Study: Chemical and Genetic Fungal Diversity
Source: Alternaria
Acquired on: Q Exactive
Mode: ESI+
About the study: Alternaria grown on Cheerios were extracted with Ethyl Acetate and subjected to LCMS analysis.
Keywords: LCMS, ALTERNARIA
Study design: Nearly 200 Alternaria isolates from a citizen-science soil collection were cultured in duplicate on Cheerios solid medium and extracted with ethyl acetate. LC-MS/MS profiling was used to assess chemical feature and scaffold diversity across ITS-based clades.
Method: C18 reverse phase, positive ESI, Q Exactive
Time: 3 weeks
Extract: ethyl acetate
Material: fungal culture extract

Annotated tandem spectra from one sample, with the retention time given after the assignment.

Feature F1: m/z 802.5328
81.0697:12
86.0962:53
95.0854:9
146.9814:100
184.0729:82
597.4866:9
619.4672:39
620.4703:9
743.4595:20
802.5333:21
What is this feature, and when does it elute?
Composition C44H78NNaO8P+; not identified further. It comes off at 8.1 min.
Fragment ions: 81.0697 = C6H9+ | 86.0962 = C5H12N+ | 95.0854 = C7H11+ | 146.9814 = C2H5NaO4P+ | 597.4866 = C39H65O4+ | 743.4595 = C41H69NaO8P+ (C3H9N lost) | 802.5333 = C44H78NNaO8P+ (precursor)

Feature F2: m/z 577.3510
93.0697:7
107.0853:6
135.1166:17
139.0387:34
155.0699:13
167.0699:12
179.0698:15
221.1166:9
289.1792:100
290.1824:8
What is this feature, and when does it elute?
Composition C36H49O6+; not identified further. It comes off at 7.0 min.
Fragment ions: 93.0697 = C7H9+ | 107.0853 = C8H11+ | 135.1166 = C10H15+ | 139.0387 = C7H7O3+ | 155.0699 = C8H11O3+ | 167.0699 = C9H11O3+ | 179.0698 = C10H11O3+ | 221.1166 = C13H17O3+ | 289.1792 = C18H25O3+

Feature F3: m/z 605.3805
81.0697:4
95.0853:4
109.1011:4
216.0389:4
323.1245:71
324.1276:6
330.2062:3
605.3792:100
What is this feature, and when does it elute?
C36H54NaO6+; most likely C36H54O6 as [M+Na]+. No structure assigned. It comes off at 9.8 min.
Possible structures for C36H54O6 [M+Na]+ (probability): CCCCCCCCC=CCCCCCCCC(=O)OC1C=CCC(C)OC(=O)c2c(O)cc(O)cc2C=CCCC1 (in silico) 0.09 | CCCCCCCCC=CCCCCCCCC(=O)OC(C)CC=CCCCCc1cc2cc(O)cc(O)c2c(=O)o1 (in silico) 0.03 | none of these 0.88
Fragment ions: 81.0697 = C6H9+ | 95.0853 = C7H11+ | 109.1011 = C8H13+ | 323.1245 = C18H20NaO4+ | 605.3792 = C36H54NaO6+ (precursor)

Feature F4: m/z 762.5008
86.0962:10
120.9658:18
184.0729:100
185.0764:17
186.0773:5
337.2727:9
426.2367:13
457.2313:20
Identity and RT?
Composition C41H74NNaO8P+; not identified further. It comes off at 12.1 min.
Fragment ions: 86.0962 = C5H12N+ | 337.2727 = C21H37O3+ | 426.2367 = C20H38NNaO5P+ | 457.2313 = C21H39NaO7P+

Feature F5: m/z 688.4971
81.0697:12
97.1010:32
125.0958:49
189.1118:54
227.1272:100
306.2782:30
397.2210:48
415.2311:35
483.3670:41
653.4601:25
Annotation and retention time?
Composition C37H70NO10+; not identified further. It comes off at 9.1 min.
Fragment ions: 81.0697 = C6H9+ | 97.1010 = C7H13+ | 125.0958 = C8H13O+ | 189.1118 = C9H17O4+ | 227.1272 = C12H19O4+ | 306.2782 = C20H36NO+ | 415.2311 = C21H35O8+ | 483.3670 = C28H51O6+ | 653.4601 = C37H65O9+ (H2O + NH3 lost)

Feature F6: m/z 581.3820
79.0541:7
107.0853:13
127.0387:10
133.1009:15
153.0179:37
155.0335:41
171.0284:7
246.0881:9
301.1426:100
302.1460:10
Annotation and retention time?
Best ion formula, uncertain: C36H53O6+. It comes off at 9.4 min.
Fragment ions: 79.0541 = C6H7+ | 107.0853 = C8H11+ | 127.0387 = C6H7O3+ | 133.1009 = C10H13+ | 153.0179 = C7H5O4+ | 155.0335 = C7H7O4+ | 171.0284 = C7H7O5+ | 301.1426 = C18H21O4+

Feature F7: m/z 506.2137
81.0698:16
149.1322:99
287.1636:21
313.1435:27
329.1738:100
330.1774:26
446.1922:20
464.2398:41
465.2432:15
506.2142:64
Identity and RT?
Composition C27H33NNaO7+; not identified further. Another ion of the same compound would help confirm this. It comes off at 6.8 min.
Fragment ions: 81.0698 = C6H9+ | 149.1322 = C11H17+ | 287.1636 = C18H23O3+ | 313.1435 = C19H21O4+ | 329.1738 = C20H25O4+ | 446.1922 = C25H29NNaO5+ (C2H4O2 lost) | 506.2142 = C27H33NNaO7+ (precursor)

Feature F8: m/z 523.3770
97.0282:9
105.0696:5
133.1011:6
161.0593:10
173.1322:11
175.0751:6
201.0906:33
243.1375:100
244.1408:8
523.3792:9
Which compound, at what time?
Best ion formula, uncertain: C34H51O4+. It comes off at 9.7 min.
Fragment ions: 97.0282 = C5H5O2+ | 105.0696 = C8H9+ | 133.1011 = C10H13+ | 161.0593 = C10H9O2+ | 173.1322 = C13H17+ | 175.0751 = C11H11O2+ | 201.0906 = C13H13O2+ | 243.1375 = C16H19O2+ | 523.3792 = C34H51O4+ (precursor)

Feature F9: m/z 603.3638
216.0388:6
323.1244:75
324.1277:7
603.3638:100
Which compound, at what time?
C36H52NaO6+; most likely C36H52O6 as [M+Na]+. No structure assigned. It comes off at 9.4 min.
Possible structures for C36H52O6 [M+Na]+ (probability): CCCCCC=CCC=CCCCCCCCC(=O)Oc1cc(OC)c2c(c1C=O)OC(C)(CC(=O)C=C(C)C)CC2 0.04 | CCCCCC=CCC=CCCCCCCCC(=O)Oc1cc(O)cc2c1C(=O)OC(C)CCCC(=O)CCCC=C2 (in silico) 0.04 | CCCCCC=CCC=CCCCCCCCC(=O)Oc1cc(O)c2c(c1)C=CCCCC(=O)CCCC(C)OC2=O (in silico) 0.04 | none of these 0.88
Fragment ions: 323.1244 = C18H20NaO4+ | 603.3638 = C36H52NaO6+ (precursor)

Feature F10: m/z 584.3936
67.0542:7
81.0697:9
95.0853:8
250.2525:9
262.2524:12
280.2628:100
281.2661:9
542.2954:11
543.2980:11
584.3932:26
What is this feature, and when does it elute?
Composition C35H54NO6+; not identified further. It comes off at 7.3 min.
Fragment ions: 67.0542 = C5H7+ | 81.0697 = C6H9+ | 95.0853 = C7H11+ | 250.2525 = C17H32N+ | 262.2524 = C18H32N+ | 280.2628 = C18H34NO+ | 584.3932 = C35H54NO6+ (precursor)

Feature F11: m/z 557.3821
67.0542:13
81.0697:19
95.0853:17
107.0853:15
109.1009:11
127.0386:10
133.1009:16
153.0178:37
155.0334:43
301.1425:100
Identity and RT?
Composition C34H53O6+; not identified further. It comes off at 9.7 min.
Fragment ions: 67.0542 = C5H7+ | 81.0697 = C6H9+ | 95.0853 = C7H11+ | 107.0853 = C8H11+ | 109.1009 = C8H13+ | 127.0386 = C6H7O3+ | 133.1009 = C10H13+ | 153.0178 = C7H5O4+ | 155.0334 = C7H7O4+ | 301.1425 = C18H21O4+

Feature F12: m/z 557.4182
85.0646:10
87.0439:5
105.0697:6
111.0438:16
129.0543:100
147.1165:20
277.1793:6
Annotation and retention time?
Best ion formula, uncertain: C35H57O5+. It comes off at 9.6 min.
Fragment ions: 85.0646 = C5H9O+ | 87.0439 = C4H7O2+ | 105.0697 = C8H9+ | 111.0438 = C6H7O2+ | 129.0543 = C6H9O3+ | 147.1165 = C11H15+ | 277.1793 = C17H25O3+
